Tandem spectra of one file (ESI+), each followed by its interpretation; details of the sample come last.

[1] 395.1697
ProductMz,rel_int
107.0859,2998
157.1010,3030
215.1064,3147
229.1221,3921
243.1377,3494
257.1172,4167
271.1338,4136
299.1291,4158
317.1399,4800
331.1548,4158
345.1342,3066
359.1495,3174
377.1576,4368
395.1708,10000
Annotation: Ion C20H27O8+, likely [M+H]+ of C20H26O8; structure open. Observed at 6.4 min.

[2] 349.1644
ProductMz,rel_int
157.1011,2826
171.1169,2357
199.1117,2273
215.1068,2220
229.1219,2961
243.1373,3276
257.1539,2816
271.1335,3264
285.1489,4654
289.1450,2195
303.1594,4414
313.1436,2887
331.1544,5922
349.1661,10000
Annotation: Composition C19H25O6+; not identified further. Observed at 5.9 min.

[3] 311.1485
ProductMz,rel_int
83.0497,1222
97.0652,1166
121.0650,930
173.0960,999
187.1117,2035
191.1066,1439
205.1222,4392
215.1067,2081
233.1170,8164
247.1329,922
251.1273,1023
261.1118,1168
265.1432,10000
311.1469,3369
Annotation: Ion C16H23O6+, likely [M+H]+ of C16H22O6; structure open. Observed at 6.3 min.

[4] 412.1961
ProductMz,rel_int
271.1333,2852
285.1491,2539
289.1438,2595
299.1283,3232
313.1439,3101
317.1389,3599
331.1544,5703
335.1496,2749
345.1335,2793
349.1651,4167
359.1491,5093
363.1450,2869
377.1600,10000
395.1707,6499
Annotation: Ion C20H30NO8+, likely [M+NH4]+ of C20H26O8; structure open. Observed at 6.0 min.

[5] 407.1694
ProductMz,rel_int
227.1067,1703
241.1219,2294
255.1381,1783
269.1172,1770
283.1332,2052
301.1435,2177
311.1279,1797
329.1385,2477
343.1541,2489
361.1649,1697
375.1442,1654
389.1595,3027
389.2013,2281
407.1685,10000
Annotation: No annotation. Observed at 6.4 min.

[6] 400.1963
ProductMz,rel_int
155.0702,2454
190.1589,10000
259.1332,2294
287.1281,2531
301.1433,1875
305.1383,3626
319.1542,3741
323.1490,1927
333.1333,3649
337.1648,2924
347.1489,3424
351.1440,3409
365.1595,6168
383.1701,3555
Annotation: Composition C19H30NO8+; not identified further. Observed at 6.3 min.

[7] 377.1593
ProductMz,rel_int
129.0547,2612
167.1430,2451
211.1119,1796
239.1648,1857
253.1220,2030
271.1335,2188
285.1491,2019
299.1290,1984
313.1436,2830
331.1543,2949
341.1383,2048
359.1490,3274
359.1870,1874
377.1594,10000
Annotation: Composition C20H25O7+; not identified further. Observed at 6.2 min.

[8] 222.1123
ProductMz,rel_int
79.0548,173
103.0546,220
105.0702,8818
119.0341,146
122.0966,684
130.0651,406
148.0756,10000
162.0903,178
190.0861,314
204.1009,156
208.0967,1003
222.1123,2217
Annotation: Ion C12H16NO3+, likely [M+H]+ of C12H15NO3; structure open. Class: Fatty Acyls. Observed at 5.9 min.
Possible structures for C12H15NO3 [M+H]+ (probability): methyl 3-oxo-3-(2-phenylethylamino)propanoate, COC(=O)CC(=O)NCCc1ccccc1 18%; O=C(O)CCC(=O)NCCc1ccccc1 4%; not listed 78%

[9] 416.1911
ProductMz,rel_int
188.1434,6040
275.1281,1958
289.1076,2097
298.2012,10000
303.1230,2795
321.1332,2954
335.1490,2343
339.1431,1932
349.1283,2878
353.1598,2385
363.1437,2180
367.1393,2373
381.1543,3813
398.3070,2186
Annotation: Composition C19H30NO9+; not identified further. Observed at 5.9 min.

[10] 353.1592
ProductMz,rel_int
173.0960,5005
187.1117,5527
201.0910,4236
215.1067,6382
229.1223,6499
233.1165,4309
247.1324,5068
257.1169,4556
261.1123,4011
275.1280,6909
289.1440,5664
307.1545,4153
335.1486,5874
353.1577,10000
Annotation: Unknown. Observed at 6.5 min.

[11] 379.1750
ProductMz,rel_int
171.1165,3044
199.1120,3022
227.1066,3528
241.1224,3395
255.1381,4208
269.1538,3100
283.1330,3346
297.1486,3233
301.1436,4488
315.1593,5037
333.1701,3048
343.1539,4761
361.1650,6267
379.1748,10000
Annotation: Composition C20H27O7+; not identified further. Observed at 6.3 min.

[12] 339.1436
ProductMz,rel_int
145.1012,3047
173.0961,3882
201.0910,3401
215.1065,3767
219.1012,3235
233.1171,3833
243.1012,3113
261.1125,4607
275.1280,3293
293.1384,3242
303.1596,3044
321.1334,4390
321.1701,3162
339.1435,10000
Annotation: Composition C17H23O7+; not identified further. Observed at 5.9 min.

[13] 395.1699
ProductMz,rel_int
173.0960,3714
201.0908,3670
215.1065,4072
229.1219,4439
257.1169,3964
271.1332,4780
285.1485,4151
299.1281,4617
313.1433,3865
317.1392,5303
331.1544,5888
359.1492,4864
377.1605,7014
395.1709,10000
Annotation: Ion C20H27O8+, likely [M+H]+ of C20H26O8; structure open. Observed at 5.8 min.

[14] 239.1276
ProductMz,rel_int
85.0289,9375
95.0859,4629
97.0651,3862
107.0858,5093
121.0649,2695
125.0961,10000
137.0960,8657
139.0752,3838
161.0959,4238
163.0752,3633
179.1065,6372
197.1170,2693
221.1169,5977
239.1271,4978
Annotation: Ion C13H19O4+, likely [M+H]+ of C13H18O4; structure open. Observed at 6.1 min.

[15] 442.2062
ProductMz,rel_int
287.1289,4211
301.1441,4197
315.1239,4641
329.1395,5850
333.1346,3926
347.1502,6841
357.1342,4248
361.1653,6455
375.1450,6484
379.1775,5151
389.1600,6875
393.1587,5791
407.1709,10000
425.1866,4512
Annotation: Ion C21H32NO9+, likely [M+NH4]+ of C21H28O9; structure open. Observed at 6.2 min.

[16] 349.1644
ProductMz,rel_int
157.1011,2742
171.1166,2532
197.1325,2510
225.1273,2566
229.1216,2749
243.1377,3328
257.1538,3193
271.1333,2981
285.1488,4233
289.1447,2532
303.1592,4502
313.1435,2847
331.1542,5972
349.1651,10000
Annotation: Composition C19H25O6+; not identified further. Observed at 6.5 min.

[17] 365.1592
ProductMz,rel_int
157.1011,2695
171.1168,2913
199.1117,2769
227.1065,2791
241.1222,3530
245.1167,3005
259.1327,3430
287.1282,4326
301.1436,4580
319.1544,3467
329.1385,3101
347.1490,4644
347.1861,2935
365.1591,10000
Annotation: Composition C19H25O7+; not identified further. Observed at 6.2 min.

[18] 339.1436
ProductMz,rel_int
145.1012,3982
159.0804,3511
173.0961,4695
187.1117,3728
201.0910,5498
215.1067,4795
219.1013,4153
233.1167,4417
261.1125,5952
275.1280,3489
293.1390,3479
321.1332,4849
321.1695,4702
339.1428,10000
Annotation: Composition C17H23O7+; not identified further. Observed at 6.1 min.

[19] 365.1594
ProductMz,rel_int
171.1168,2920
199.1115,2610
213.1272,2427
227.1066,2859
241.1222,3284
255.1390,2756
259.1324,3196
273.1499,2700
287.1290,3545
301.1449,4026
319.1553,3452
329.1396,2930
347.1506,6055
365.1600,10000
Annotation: Composition C19H25O7+; not identified further. Observed at 6.0 min.

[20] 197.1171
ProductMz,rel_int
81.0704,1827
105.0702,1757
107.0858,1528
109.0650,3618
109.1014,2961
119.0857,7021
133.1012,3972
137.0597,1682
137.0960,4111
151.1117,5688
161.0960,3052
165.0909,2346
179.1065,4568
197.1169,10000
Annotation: Composition C11H17O3+; not identified further. Observed at 6.3 min.

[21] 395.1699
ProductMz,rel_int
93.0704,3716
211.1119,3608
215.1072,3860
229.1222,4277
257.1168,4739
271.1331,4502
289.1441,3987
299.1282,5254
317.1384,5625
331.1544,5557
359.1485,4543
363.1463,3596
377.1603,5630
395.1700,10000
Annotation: Composition C20H27O8+; not identified further. Observed at 6.3 min.

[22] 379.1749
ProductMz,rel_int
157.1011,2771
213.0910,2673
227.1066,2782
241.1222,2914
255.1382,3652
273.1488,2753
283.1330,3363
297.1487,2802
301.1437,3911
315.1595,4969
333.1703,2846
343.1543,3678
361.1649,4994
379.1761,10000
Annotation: Composition C20H27O7+; not identified further. Observed at 6.2 min.

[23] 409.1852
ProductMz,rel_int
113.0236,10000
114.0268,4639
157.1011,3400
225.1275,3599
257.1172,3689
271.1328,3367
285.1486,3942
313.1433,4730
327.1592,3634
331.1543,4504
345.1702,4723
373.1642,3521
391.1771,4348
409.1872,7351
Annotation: Ion C21H29O8+, likely [M+H]+ of C21H28O8; structure open. Observed at 6.4 min.

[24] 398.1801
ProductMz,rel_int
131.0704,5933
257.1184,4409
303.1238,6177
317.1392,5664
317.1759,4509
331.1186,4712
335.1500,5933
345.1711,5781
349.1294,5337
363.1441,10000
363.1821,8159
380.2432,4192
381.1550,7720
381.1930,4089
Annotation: Ion C19H28NO8+, likely [M+NH4]+ of C19H24O8; structure open. Observed at 6.4 min.

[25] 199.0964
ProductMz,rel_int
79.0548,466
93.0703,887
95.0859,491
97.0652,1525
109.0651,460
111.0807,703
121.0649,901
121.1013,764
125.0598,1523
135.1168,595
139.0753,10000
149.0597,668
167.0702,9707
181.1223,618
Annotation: Ion C10H15O4+, likely [M+H]+ of C10H14O4; structure open. Observed at 6.1 min.

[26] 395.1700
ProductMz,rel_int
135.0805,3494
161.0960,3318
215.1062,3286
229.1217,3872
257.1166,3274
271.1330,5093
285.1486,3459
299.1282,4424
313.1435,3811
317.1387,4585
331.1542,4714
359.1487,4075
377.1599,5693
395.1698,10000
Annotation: Composition C20H27O8+; not identified further. Observed at 6.0 min.

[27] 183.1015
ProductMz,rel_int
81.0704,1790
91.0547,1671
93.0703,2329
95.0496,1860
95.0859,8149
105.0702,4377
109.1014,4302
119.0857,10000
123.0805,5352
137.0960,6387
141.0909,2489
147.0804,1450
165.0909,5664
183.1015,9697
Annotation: Composition C10H15O3+; not identified further. Observed at 6.0 min.

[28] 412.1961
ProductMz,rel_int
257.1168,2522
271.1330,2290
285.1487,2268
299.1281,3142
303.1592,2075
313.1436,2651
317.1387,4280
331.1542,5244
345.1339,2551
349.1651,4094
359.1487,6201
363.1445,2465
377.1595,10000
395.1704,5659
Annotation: Ion C20H30NO8+, likely [M+NH4]+ of C20H26O8; structure open. Observed at 5.9 min.

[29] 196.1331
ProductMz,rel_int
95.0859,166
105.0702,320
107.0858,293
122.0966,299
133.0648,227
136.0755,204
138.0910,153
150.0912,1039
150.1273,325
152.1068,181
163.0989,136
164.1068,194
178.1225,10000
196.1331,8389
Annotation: Composition C11H18NO2+; not identified further. Observed at 6.0 min.

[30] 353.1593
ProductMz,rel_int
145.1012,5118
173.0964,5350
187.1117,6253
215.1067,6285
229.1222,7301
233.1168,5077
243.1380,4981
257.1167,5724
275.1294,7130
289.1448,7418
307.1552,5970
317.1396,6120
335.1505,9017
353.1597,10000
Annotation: Composition C18H25O7+; not identified further. Observed at 6.0 min.

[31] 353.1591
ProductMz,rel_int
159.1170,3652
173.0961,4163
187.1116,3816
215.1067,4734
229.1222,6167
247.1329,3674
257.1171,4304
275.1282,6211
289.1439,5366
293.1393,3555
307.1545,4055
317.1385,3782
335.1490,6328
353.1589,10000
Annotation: Composition C18H25O7+; not identified further. Observed at 6.1 min.

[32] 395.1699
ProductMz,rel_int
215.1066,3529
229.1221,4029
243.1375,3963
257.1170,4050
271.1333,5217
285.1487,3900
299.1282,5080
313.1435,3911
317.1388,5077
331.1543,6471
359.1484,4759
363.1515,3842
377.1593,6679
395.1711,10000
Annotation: Ion C20H27O8+, likely [M+H]+ of C20H26O8; structure open. Observed at 5.9 min.

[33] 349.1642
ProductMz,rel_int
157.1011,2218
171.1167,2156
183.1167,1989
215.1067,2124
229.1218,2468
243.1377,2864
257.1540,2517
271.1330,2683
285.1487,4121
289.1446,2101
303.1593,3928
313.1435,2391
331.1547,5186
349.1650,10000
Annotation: Composition C19H25O6+; not identified further. Observed at 6.0 min.

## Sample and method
Source given for the study: environmental samples
MS platform: Q Exactive
Study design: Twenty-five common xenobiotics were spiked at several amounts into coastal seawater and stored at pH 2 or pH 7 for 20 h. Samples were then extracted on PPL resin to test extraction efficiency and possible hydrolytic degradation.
This injection: time: 20 h; treatment: xenobiotic mix spike; storage ph: 2; material: seawater extracted on PPL resin; dose: 0 ng; setting: coastal seawater pier
Data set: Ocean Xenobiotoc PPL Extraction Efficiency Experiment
Keywords: DOM, Xenobiotics, PPL Solid Phase Extraction, Extraction Efficiency, Non-Targeted Screening
Accession: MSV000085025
